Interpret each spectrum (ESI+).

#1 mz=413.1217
84.0433(4)  97.0272(17)(C5H5O2+)  116.0148(3)  120.0788(7)  122.0267(5)(C3H8NO2S+)  130.0498(5)(C5H8NO3+)  130.0864(3)  136.0602(100)  137.0626(7)  156.0757(3)  162.0218(16)(C5H8NO3S+)  176.0390(3)  198.0888(4)  205.0951(3)  218.0471(4)  236.0778(4)  323.2304(3)  331.1261(6)
Which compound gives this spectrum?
Likely formula C15H20N6O6S ([M+H]+, ion C15H21N6O6S+). Class: 5'-deoxyribonucleosides. Retention 0.5 min.
Possible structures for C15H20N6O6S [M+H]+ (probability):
  0.22 CC(=O)NC(CSCC1OC(n2cnc3c(N)ncnc32)C(O)C1O)C(=O)O (in silico)
  0.78 none of these

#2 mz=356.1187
114.0657(8)(C4H8N3O+)  116.0695(11)(C5H10NO2+)  178.0712(100)(C7H8N5O+)  179.0755(10)  224.0767(35)(C8H10N5O3+)  255.0547(5)
Which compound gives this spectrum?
Likely formula C13H17N5O7 ([M+H]+, ion C13H18N5O7+). Retention 0.8 min.
Possible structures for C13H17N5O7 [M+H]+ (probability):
  0.41 CC(Nc1nc(O)c2ncn(C3OC(CO)C(O)C3O)c2n1)C(=O)O
  0.04 CC(C(=O)O)C12N=CN(C3OC(CO)C(O)C3O)C1=NC(=N)NC2=O
  0.55 none of these

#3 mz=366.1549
134.0588(4)  148.0740(11)(C9H10NO+)  160.0778(3)  162.1287(2)  174.0905(3)  175.1016(3)  190.1215(100)(C12H16NO+)  191.1256(11)  366.1568(3)(C18H24NO7+ precursor)
Identity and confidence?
Likely formula C18H23NO7 ([M+H]+, ion C18H24NO7+). Retention 1.9 min.

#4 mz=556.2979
70.0628(8)  72.0805(8)(C4H10N+)  86.0954(7)(C5H12N+)  116.0683(5)  126.0547(5)(C6H8NO2+)  209.0899(13)(C10H13N2O3+)  213.1223(100)(C10H17N2O3+)  214.1259(12)  227.1021(16)(C10H15N2O4+)  228.1062(6)  246.1055(5)(C9H16N3O5+)  298.1743(8)(C14H24N3O4+)  344.1849(7)(C20H26NO4+)
Which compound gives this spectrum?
Likely formula C25H41N5O9 ([M+H]+, ion C25H42N5O9+). Retention 2.7 min.
Possible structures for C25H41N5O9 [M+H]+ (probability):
  0.21 CC(=O)NC(C(=O)NC(C(=O)NC(C(=O)N1CCCC1C(=O)N1CCCC1C(=O)O)C(C)C)C(C)O)C(C)O (in silico)
  0.79 none of these

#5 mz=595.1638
119.0492(5)(C8H7O+)  147.0420(10)  175.0381(48)(C10H7O3+)  176.0409(3)  177.0530(3)  181.0473(14)  207.0638(100)(C11H11O4+)  208.0674(8)  313.0686(3)  349.1372(3)  355.0811(6)(C19H15O7+)  367.0721(3)  379.0777(4)  385.0900(3)  409.0948(5)(C15H21O13+)  421.0952(3)  427.1008(4)  457.1077(3)
Which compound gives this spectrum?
Ion formula C27H31O15+; adduct and structure open. Retention 3.2 min.

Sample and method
Species: Mus musculus
Acquired on: maXis
Run details: sex: male; method: C18 reverse phase, positive ESI, Bruker maXis Impact; material: feces; treatment: Salmonella infection; time: day 0; health: healthy; extract: 50% methanol
Title: SEED - Mouse Fecal Samples
